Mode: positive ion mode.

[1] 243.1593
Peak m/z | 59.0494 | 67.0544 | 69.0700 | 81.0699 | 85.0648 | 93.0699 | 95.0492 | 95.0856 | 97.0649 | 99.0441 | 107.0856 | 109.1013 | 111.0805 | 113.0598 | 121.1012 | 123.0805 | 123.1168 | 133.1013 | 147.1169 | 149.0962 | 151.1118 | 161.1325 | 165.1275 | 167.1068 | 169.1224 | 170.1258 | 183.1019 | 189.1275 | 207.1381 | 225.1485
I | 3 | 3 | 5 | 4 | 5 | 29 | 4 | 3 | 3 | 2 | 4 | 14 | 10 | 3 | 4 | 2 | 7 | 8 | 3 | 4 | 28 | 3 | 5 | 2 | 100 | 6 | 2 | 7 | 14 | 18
ann | - | - | C5H9+ | - | C5H9O+ | C7H9+ | - | - | - | - | - | C8H13+ | C7H11O+ | - | - | - | C9H15+ | C10H13+ | - | C10H13O+ | C10H15O+ | - | C11H17O+ | - | C10H17O2+ | - | - | C13H17O+ | C13H19O2+ | C13H21O3+
Call: Ion C13H23O4+, likely [M+H]+ of C13H22O4; structure open. Retention 3.8 min.

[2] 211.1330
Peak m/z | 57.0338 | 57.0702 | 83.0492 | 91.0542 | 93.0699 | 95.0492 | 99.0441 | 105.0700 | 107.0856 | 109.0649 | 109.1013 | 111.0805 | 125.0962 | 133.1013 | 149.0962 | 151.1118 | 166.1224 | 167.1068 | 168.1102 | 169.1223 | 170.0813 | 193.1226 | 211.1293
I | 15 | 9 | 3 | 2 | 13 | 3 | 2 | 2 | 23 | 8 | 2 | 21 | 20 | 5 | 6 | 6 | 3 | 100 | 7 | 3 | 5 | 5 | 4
ann | C3H5O+ | C4H9+ | - | - | C7H9+ | - | - | - | C8H11+ | C7H9O+ | - | C7H11O+ | C8H13O+ | C10H13+ | C10H13O+ | C10H15O+ | - | C10H15O2+ | - | - | - | C12H17O2+ | -
Call: Ion formula C12H19O3+; adduct and structure open. Retention 3.7 min.

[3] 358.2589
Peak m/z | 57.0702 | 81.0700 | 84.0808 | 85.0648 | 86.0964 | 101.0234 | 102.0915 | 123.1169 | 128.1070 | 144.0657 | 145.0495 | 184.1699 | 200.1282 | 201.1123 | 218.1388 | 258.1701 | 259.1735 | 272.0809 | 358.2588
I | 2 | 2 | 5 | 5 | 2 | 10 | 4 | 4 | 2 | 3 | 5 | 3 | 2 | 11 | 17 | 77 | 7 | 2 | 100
ann | - | - | C5H10N+ | C5H9O+ | - | C4H5O3+ | C5H12NO+ | C9H15+ | - | - | C6H9O4+ | C11H22NO+ | - | C10H17O4+ | C10H20NO4+ | C13H24NO4+ | - | - | precursor
Call: Ion C19H36NO5+, likely [M+H]+ of C19H35NO5; structure open. Retention 3.7 min.
Structure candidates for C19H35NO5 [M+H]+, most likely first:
CCCCOC(=O)CCC(=O)OCCN1C(C)(C)CC(O)CC1(C)C (in silico) 20%
CC(C)COC(=O)CCC(=O)OCCN1C(C)(C)CC(O)CC1(C)C (in silico) 3%
not listed 77%

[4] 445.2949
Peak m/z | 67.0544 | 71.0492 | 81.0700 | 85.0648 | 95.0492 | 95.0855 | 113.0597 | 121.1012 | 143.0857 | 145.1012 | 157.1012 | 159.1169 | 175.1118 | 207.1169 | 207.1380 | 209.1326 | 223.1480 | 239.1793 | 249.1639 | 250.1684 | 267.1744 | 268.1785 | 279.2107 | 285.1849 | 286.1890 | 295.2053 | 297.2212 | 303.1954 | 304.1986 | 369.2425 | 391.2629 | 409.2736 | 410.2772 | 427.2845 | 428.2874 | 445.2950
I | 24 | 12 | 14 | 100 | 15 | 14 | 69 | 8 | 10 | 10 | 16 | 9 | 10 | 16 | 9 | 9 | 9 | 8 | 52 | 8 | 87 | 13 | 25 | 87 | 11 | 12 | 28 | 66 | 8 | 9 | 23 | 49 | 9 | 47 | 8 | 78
ann | C5H7+ | C4H7O+ | C6H9+ | C5H9O+ | C6H7O+ | C7H11+ | C6H9O2+ | - | C11H11+ | C11H13+ | C12H13+ | C12H15+ | C12H15O+ | C16H15+ | C13H19O2+ | C16H17+ | C17H19+ | C18H23+ | - | - | C19H23O+ | - | C21H27+ | C19H25O2+ | - | C21H27O+ | C21H29O+ | C19H27O3+ | - | C24H33O3+ | C27H35O2+ | C27H37O3+ | - | C27H39O4+ | - | precursor
Call: Ion formula C27H41O5+; adduct and structure open. Class: Steroids and steroid derivatives. Retention 3.8 min.

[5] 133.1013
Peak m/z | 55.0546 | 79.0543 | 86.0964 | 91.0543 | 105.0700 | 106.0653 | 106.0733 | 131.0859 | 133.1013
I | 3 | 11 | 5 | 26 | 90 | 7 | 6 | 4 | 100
ann | - | C6H7+ | - | C7H7+ | C8H9+ | - | - | - | precursor
Call: Ion formula C10H13+; adduct and structure open. Retention 3.8 min.

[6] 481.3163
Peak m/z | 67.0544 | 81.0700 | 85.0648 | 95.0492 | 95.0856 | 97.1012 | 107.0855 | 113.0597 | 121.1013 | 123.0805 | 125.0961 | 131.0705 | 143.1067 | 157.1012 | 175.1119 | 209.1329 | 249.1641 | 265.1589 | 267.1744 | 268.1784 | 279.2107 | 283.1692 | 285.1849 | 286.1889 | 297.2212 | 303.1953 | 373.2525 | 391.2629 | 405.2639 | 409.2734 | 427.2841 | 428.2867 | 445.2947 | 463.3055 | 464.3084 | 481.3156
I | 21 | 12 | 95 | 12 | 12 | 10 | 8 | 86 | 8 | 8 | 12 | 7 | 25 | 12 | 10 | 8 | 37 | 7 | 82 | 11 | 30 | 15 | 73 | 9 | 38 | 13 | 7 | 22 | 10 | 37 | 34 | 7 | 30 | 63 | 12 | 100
ann | C5H7+ | C6H9+ | C5H9O+ | C6H7O+ | C7H11+ | C7H13+ | C8H11+ | C6H9O2+ | - | C8H11O+ | C8H13O+ | C6H11O3+ | C8H15O2+ | C12H13+ | C12H15O+ | C16H17+ | C19H21+ | - | - | - | - | - | - | - | - | C19H27O3+ | - | C27H35O2+ | C24H37O5+ | C27H37O3+ | C27H39O4+ | - | C27H41O5+ | C27H43O6+ | - | precursor
Call: Ion C27H45O7+, likely [M+H]+ of C27H44O7; structure open. Class: Steroids and steroid derivatives. Retention 3.8 min.

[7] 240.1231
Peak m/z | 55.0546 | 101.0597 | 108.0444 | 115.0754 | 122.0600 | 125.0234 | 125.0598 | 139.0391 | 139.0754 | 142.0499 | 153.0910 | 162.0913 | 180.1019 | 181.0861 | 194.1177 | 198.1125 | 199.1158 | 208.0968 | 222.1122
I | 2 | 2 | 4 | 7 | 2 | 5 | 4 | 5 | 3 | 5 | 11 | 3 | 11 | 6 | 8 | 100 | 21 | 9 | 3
ann | - | - | - | C6H11O2+ | - | C6H5O3+ | - | C7H7O3+ | - | C6H8NO3+ | C9H13O2+ | - | C10H14NO2+ | C10H13O3+ | C11H16NO2+ | C10H16NO3+ | - | C11H14NO3+ | -
Call: Ion C12H18NO4+, likely [M+H]+ of C12H17NO4; structure open. Retention 3.7 min.

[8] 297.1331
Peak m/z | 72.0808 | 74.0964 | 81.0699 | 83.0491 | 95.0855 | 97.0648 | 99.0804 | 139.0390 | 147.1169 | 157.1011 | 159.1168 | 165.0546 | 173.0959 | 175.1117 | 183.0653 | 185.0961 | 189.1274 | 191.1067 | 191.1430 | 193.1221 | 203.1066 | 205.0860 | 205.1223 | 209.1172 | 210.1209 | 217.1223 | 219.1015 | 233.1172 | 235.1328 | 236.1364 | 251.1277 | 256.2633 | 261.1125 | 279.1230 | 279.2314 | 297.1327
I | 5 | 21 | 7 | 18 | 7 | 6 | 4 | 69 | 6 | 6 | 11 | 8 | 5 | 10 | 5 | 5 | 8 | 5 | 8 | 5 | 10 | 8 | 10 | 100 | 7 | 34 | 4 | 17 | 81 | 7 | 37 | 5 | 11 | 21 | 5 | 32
ann | - | - | C6H9+ | C5H7O+ | C7H11+ | C6H9O+ | C6H11O+ | C7H7O3+ | C11H15+ | C12H13+ | C12H15+ | C9H9O3+ | C12H13O+ | C12H15O+ | C9H11O4+ | C13H13O+ | C13H17O+ | C12H15O2+ | C13H19O+ | C12H17O2+ | C13H15O2+ | C12H13O3+ | C13H17O2+ | C12H17O3+ | - | C14H17O2+ | C13H15O3+ | C14H17O3+ | C14H19O3+ | - | C14H19O4+ | - | C15H17O4+ | C15H19O5+ | - | precursor
Call: Ion C15H21O6+, likely [M+H]+ of C15H20O6; structure open. Retention 3.7 min.

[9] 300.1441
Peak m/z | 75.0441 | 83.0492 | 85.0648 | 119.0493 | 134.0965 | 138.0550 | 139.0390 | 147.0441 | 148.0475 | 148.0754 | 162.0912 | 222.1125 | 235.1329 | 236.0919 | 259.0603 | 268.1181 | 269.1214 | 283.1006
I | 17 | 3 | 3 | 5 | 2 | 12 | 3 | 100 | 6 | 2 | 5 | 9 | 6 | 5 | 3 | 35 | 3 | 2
ann | C3H7O2+ | - | - | C8H7O+ | - | C7H8NO2+ | - | C9H7O2+ | - | - | C10H12NO+ | C12H16NO3+ | - | C12H14NO4+ | - | C13H18NO5+ | - | -
Call: Ion C14H22NO6+, likely [M+H]+ of C14H21NO6; structure open. Retention 3.8 min.

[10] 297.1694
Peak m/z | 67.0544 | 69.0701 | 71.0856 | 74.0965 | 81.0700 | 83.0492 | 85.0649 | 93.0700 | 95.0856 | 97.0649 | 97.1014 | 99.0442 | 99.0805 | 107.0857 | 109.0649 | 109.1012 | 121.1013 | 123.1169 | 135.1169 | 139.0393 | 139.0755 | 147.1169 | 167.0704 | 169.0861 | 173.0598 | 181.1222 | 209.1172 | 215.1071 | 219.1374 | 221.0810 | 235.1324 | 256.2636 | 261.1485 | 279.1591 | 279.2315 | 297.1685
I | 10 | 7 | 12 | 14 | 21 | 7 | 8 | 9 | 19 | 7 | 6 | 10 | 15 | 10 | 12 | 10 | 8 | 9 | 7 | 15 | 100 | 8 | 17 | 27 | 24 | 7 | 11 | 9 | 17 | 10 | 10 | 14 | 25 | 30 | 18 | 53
ann | C5H7+ | C5H9+ | C5H11+ | - | C6H9+ | C5H7O+ | C5H9O+ | C7H9+ | C7H11+ | C6H9O+ | C7H13+ | C5H7O2+ | C6H11O+ | C8H11+ | C7H9O+ | C8H13+ | - | C9H15+ | C10H15+ | C7H7O3+ | C8H11O2+ | C11H15+ | C9H11O3+ | C9H13O3+ | - | C11H17O2+ | C12H17O3+ | C14H15O2+ | C14H19O2+ | - | C14H19O3+ | - | C16H21O3+ | C16H23O4+ | - | precursor
Call: Ion C16H25O5+, likely [M+H]+ of C16H24O5; structure open. Retention 3.8 min.

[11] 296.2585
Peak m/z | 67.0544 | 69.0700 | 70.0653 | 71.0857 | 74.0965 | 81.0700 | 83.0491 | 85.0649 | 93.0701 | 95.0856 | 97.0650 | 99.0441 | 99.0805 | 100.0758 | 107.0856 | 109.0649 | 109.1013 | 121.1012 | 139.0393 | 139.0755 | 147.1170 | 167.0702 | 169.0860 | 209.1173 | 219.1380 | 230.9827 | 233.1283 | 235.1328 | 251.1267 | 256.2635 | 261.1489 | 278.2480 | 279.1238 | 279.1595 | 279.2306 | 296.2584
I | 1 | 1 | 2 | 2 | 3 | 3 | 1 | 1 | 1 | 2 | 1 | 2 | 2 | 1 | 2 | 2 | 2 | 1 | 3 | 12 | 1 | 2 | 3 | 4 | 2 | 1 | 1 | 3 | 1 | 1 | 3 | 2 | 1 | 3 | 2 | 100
ann | C5H7+ | C5H9+ | - | C5H11+ | - | C6H9+ | C5H7O+ | C5H9O+ | C7H9+ | C7H11+ | C6H9O+ | C5H7O2+ | C6H11O+ | - | C8H11+ | C7H9O+ | C8H13+ | - | - | C8H11O2+ | C11H15+ | - | - | - | - | - | - | - | - | - | - | C18H32NO+ | - | - | - | precursor
Call: Ion formula C18H34NO2+; adduct and structure open. Retention 3.8 min.

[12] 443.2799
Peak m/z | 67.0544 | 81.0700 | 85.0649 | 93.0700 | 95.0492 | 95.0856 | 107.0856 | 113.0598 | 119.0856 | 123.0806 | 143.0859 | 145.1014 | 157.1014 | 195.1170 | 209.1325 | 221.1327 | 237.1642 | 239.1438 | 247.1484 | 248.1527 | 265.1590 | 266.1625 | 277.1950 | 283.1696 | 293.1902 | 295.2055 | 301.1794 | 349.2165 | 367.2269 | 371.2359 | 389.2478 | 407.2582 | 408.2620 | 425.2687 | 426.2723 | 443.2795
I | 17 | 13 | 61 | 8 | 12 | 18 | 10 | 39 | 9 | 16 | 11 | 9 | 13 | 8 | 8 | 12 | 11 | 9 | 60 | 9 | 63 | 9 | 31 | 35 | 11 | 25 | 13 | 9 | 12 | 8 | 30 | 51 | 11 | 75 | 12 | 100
ann | C5H7+ | C6H9+ | C5H9O+ | C7H9+ | C6H7O+ | C7H11+ | C8H11+ | C6H9O2+ | C9H11+ | C8H11O+ | C11H11+ | C11H13+ | C12H13+ | C15H15+ | C16H17+ | C17H17+ | C18H21+ | C17H19O+ | - | - | C19H21O+ | - | C21H25+ | C19H23O2+ | C21H25O+ | C21H27O+ | C19H25O3+ | C24H29O2+ | C24H31O3+ | C27H31O+ | C27H33O2+ | C27H35O3+ | - | C27H37O4+ | - | precursor
Call: Tentative composition C27H39O5+. Another ion of the same compound would help confirm this. Retention 3.7 min.

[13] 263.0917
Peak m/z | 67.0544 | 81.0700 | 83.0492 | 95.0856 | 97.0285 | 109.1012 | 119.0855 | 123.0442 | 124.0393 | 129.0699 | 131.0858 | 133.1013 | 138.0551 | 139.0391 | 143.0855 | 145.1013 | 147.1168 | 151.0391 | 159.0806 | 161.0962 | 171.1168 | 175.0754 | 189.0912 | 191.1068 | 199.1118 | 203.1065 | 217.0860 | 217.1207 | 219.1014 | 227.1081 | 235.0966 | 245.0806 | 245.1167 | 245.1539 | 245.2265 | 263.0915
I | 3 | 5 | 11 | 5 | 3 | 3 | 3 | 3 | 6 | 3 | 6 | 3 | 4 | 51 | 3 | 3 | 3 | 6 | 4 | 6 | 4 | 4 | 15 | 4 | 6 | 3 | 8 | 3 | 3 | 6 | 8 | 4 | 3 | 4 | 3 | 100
ann | C5H7+ | C6H9+ | C5H7O+ | C7H11+ | C5H5O2+ | - | C9H11+ | C7H7O2+ | - | C10H9+ | C10H11+ | C10H13+ | - | C7H7O3+ | C11H11+ | C11H13+ | C11H15+ | C8H7O3+ | C11H11O+ | C11H13O+ | - | C11H11O2+ | C12H13O2+ | C12H15O2+ | - | - | C13H13O3+ | - | C13H15O3+ | - | C13H15O4+ | C14H13O4+ | - | - | - | precursor
Call: Ion formula C14H15O5+; adduct and structure open. Retention 3.8 min.

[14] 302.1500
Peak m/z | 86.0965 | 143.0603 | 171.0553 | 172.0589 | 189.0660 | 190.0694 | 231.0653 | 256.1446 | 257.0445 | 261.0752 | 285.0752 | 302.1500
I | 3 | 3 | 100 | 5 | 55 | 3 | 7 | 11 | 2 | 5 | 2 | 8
ann | - | - | C10H7N2O+ | - | C10H9N2O2+ | - | - | C15H18N3O+ | - | - | - | precursor
Call: Ion C16H20N3O3+, likely [M+H]+ of C16H19N3O3; structure open. Class: Carboxylic acids and derivatives. Retention 3.7 min.

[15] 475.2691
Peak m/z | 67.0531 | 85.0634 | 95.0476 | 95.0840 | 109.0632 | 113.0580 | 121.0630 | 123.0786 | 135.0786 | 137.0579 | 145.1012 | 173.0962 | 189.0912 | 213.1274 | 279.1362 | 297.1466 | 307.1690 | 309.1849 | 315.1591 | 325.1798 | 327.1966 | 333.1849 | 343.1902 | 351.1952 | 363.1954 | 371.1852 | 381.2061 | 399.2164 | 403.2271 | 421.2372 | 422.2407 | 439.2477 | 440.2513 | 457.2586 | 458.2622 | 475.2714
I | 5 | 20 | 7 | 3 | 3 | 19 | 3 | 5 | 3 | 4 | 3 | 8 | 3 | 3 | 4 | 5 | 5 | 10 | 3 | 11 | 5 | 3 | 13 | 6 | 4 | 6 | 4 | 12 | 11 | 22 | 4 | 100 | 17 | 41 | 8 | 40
ann | - | - | - | - | - | - | - | - | - | - | - | C12H13O+ | - | - | - | - | - | C21H25O2+ | - | C21H25O3+ | C21H27O3+ | - | C21H27O4+ | - | C24H27O3+ | C22H27O5+ | C24H29O4+ | C24H31O5+ | C27H31O3+ | C27H33O4+ | - | C27H35O5+ | - | C27H37O6+ | - | precursor
Call: Ion formula C27H39O7+; adduct and structure open. Retention 3.8 min.

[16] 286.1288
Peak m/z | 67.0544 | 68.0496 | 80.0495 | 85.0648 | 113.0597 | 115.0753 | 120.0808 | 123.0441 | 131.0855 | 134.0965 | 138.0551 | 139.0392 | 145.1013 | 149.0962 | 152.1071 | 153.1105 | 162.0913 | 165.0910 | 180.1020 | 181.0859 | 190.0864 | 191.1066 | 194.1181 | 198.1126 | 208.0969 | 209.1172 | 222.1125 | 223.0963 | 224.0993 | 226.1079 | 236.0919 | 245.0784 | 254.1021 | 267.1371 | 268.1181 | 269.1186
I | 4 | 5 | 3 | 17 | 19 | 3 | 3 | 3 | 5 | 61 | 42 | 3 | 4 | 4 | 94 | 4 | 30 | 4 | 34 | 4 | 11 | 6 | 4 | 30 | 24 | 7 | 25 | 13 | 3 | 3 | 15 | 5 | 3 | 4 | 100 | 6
ann | C5H7+ | C4H6N+ | - | C5H9O+ | C6H9O2+ | - | - | - | C10H11+ | C9H12N+ | C7H8NO2+ | - | C11H13+ | - | C9H14NO+ | - | C10H12NO+ | - | C10H14NO2+ | - | C11H12NO2+ | C12H15O2+ | - | C10H16NO3+ | C11H14NO3+ | C12H17O3+ | C12H16NO3+ | C12H15O4+ | - | - | C12H14NO4+ | - | - | - | C13H18NO5+ | -
Call: Ion C13H20NO6+, likely [M+H]+ of C13H19NO6; structure open. Retention 3.8 min.

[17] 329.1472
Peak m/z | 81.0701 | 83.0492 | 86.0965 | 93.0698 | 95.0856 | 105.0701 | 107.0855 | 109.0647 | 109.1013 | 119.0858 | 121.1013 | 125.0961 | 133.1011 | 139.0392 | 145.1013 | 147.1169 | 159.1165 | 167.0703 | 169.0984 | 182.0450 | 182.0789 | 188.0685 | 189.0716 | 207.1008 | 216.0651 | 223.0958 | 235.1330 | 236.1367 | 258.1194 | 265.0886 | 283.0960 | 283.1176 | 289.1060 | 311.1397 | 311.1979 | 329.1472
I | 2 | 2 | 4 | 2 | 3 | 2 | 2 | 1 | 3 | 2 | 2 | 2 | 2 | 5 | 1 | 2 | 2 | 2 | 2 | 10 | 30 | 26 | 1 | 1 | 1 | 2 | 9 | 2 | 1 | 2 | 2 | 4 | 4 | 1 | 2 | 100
ann | C6H9+ | C5H7O+ | C5H12N+ | C7H9+ | C7H11+ | C8H9+ | C8H11+ | C7H9O+ | C8H13+ | C9H11+ | - | C8H13O+ | C10H13+ | C7H7O3+ | C11H13+ | C11H15+ | C12H15+ | C9H11O3+ | - | C8H8NO4+ | C7H13NNaO3+ | C9H11NNaO2+ | - | C12H15O3+ | C12H10NO3+ | C12H15O4+ | C14H19O3+ | - | - | - | - | C15H18NNaO3+• | - | - | - | precursor
Call: Ion C16H22N2NaO4+, likely [M+Na]+ of C16H22N2O4; structure open. Class: Carboxylic acids and derivatives. Retention 3.8 min.

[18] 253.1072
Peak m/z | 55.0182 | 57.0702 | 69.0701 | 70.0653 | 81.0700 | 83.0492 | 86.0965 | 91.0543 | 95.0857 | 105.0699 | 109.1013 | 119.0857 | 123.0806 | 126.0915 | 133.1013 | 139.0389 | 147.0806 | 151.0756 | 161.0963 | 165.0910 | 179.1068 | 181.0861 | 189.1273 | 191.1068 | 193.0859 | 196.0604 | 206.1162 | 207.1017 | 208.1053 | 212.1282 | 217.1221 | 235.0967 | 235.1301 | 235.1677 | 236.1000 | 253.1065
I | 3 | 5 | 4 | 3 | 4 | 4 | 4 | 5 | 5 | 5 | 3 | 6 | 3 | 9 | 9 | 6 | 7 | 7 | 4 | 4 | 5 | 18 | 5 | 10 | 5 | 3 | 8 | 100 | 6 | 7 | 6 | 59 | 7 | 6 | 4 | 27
ann | - | C4H9+ | - | - | C6H9+ | C5H7O+ | - | C7H7+ | C7H11+ | C8H9+ | - | C9H11+ | - | - | C10H13+ | C7H7O3+ | C10H11O+ | C9H11O2+ | C11H13O+ | C10H13O2+ | C11H15O2+ | C10H13O3+ | - | C12H15O2+ | C11H13O3+ | - | - | C12H15O3+ | - | - | - | C13H15O4+ | - | - | - | precursor
Call: Ion C13H17O5+, likely [M+H]+ of C13H16O5; structure open. Retention 3.7 min.

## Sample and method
Organism: Alternaria
Instrument: Q Exactive
This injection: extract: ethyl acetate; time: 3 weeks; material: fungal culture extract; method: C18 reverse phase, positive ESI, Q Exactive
Project: Chemical and Genetic Fungal Diversity
MassIVE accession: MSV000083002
